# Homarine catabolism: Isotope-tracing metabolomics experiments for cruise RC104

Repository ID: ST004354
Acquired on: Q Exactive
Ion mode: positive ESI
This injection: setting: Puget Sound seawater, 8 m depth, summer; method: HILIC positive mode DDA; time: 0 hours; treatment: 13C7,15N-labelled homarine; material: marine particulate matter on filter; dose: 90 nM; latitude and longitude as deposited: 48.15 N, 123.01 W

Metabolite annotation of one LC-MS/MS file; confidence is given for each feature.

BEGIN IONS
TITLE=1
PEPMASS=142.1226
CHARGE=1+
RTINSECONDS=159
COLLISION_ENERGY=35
81.070 19 C6H9+ loss of C2H7NO
81.985 19
83.061 29
83.086 54 C6H11+ loss of C2H5NO
96.053 24
96.081 28 C6H10N+ loss of C2H6O
97.102 57 C7H13+ loss of CH3NO
114.092 71 C6H12NO+ loss of C2H4
125.096 34 C8H13O+ loss of NH3
138.139 20
142.123 100 precursor
END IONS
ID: The ion is C8H16NO+. (p = 1.00).
Chance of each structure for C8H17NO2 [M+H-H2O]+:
  Pregabalin, CC(C)CC(CN)CC(=O)O 0.14
  3-aminooctanoic acid, CCCCCC(N)CC(=O)O 0.03
  something else 0.83

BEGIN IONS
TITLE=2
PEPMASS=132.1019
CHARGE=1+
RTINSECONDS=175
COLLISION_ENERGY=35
53.998 7
56.050 6 C3H6N+ loss of C3H8O2
60.045 25 C2H6NO+ loss of C4H8O
73.065 11 C4H9O+ loss of C2H5NO
76.882 6
78.887 7
86.097 15 C5H12N+ loss of CH2O2
95.031 9
101.956 6
114.092 100 C6H12NO+ loss of H2O
132.102 32 precursor
END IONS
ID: Ion C6H14NO2+, likely [M+H]+ of C6H13NO2; structure open. (p = 0.93).
Chance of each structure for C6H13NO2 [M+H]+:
  CC(O)C(C)N(C)C=O (in silico) 0.08
  2-amino-3-hydroxy-4-methylpentanal, CC(C)C(O)C(N)C=O 0.04
  2-amino-3-hydroxyhexanal, CCCC(O)C(N)C=O 0.03
  something else 0.85

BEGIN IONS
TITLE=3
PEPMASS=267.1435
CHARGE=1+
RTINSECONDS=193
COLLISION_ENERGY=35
55.019 4
73.029 22 C3H5O2+
89.060 9 C4H9O2+
98.984 4
99.044 100 C5H7O2+
117.055 12 C5H9O3+
133.086 2
161.081 10 C7H13O4+
249.133 4 C11H21O6+ loss of H2O
END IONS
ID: The ion is C11H23O7+. (p = 1.00)

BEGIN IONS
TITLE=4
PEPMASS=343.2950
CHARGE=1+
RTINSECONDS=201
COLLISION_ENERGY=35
57.071 4 C4H9+
71.086 3 C5H11+
95.086 4 C7H11+
114.092 6
183.174 4
240.232 100 C15H30NO+
325.211 2
END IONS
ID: Level 2: Lauramidopropyl betaine | C19H39N2O3 | [M]+ | CCCCCCCCCCCC(=O)NCCC[N+](C)(C)CC(=O)O The spectrum does not place double bonds or branches. (Carboxylic acids and derivatives)

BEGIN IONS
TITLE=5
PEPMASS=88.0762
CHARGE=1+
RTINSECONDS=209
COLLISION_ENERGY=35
68.920 2
70.066 77 C4H8N+ loss of H2O
71.050 6 C4H7O+ loss of NH3
71.069 3
88.076 100 precursor
END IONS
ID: The ion is C4H10NO+. (p = 0.91).
Chance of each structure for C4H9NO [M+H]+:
  3-methylazetidin-2-ol, CC1CNC1O 0.07
  3-aminobut-3-en-2-ol, C=C(N)C(C)O 0.07
  2-(1-Aziridinyl)ethanol, OCCN1CC1 0.06
  2-aminobut-3-en-2-ol, C=CC(C)(N)O 0.04
  something else 0.76

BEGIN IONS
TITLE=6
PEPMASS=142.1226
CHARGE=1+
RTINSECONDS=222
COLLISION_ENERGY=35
55.055 27 C4H7+ loss of C4H9NO
83.086 71 C6H11+ loss of C2H5NO
85.025 14
96.053 20
97.102 81 C7H13+ loss of CH3NO
100.112 14 C6H14N+ loss of C2H2O
125.096 69 C8H13O+ loss of NH3
142.123 100 precursor
END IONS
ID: The ion is C8H16NO+. May be an in-source fragment. (p = 0.99)

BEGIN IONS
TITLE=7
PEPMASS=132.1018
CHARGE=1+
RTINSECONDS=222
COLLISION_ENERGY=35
70.066 21 C4H8N+ loss of C2H6O2
73.019 3
88.076 16 C4H10NO+ loss of C2H4O
114.091 9 C6H12NO+ loss of H2O
117.038 4
129.918 4
132.102 100 precursor
END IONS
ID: The ion is C6H14NO2+. (p = 1.00)

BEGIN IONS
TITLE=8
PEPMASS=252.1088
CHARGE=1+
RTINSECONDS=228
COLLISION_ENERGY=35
62.982 2
99.044 3 C5H7O2+
117.055 7 C5H9O3+ (piece *C1CC(O)C(CO)O1)
136.062 100 C5H6N5+ protonated adenine
252.109 10 precursor
END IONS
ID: Level 2: Deoxyadenosine | C10H13N5O3 | [M+H]+ | Nc1ncnc2c1ncn2C1CC(O)C(CO)O1. Belongs to Nucleosides, nucleotides, and analogues > Purine nucleosides.

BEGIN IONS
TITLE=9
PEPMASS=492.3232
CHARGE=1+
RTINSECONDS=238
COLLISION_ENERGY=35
57.071 18 C4H9+
73.066 12
78.951 11
80.008 12
97.077 13
130.877 12
163.147 11
175.201 11
226.755 13
251.047 74 C12H12O4P+
307.110 68 C16H20O4P+
326.405 12
363.172 100 C20H28O4P+
377.065 14
419.234 76
475.296 41
END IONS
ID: Ion C28H47NO4P+, likely [M+NH4]+ of C28H43O4P; structure open. Likely class: Organic phosphoric acids and derivatives. (p = 0.91).
Chance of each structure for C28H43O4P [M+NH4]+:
  bis(2,4-ditert-butylphenyl) hydrogen phosphate, CC(C)(C)c1ccc(OP(=O)(O)Oc2ccc(C(C)(C)C)cc2C(C)(C)C)c(C(C)(C)C)c1 0.53
  bis(2,6-ditert-butylphenyl) hydrogen phosphate, CC(C)(C)c1cccc(C(C)(C)C)c1OP(=O)(O)Oc1c(C(C)(C)C)cccc1C(C)(C)C 0.04
  bis(3,5-ditert-butylphenyl) hydrogen phosphate, CC(C)(C)c1cc(OP(=O)(O)Oc2cc(C(C)(C)C)cc(C(C)(C)C)c2)cc(C(C)(C)C)c1 0.03
  something else 0.40

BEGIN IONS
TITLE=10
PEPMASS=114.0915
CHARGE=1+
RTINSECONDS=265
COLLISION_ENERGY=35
55.055 1 C4H7+ loss of C2H5NO
58.066 1 C3H8N+ loss of C3H4O
68.050 1 C4H6N+ loss of C2H6O
69.071 5 C5H9+ loss of CH3NO
70.066 2 C4H8N+ loss of C2H4O
71.086 1 C5H11+ loss of HNCO
72.081 2 C4H10N+ loss of C2H2O
75.936 1
79.055 7 C6H7+ loss of H2O + NH3
86.061 2 C4H8NO+ loss of C2H4
86.097 1 C5H12N+ loss of CO
96.081 5 C6H10N+ loss of H2O
97.065 2 C6H9O+ loss of NH3
110.938 1
114.092 100 precursor
END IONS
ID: The ion is C6H12NO+. (p = 1.00)

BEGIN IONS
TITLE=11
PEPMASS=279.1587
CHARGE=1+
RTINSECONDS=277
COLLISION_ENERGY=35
57.071 19 C4H9+
60.939 7
62.982 13
106.948 6
111.932 6
116.862 7
121.024 7
149.023 100 C8H5O3+
159.004 6
216.006 51
223.153 6
249.136 8
END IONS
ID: The ion is C16H23O4+. Likely class: Benzene and substituted derivatives. (p = 0.98).
Chance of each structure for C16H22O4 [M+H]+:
  O=C1CCC2(CC1)OOC1(O2)C2CC3CC(C2)CC1C3 0.36
  Dibutyl phthalate, CCCCOC(=O)c1ccccc1C(=O)OCCCC 0.19
  Diisobutyl phthalate, CC(C)COC(=O)c1ccccc1C(=O)OCC(C)C 0.05
  something else 0.40

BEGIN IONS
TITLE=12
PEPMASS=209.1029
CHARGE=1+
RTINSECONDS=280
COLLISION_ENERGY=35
59.050 5 C3H7O+
77.060 3
87.045 20 C4H7O2+
89.060 9
103.039 24
103.076 3
106.065 2
107.071 2
147.055 5 C8H7N2O+ loss of CH6N2O
149.071 22 C8H9N2O+ loss of CH4N2O
163.020 2
163.096 14
175.050 8
192.077 100 C9H10N3O2+ loss of NH3
209.103 9 precursor
END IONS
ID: The ion is C9H13N4O2+. (p = 0.99)
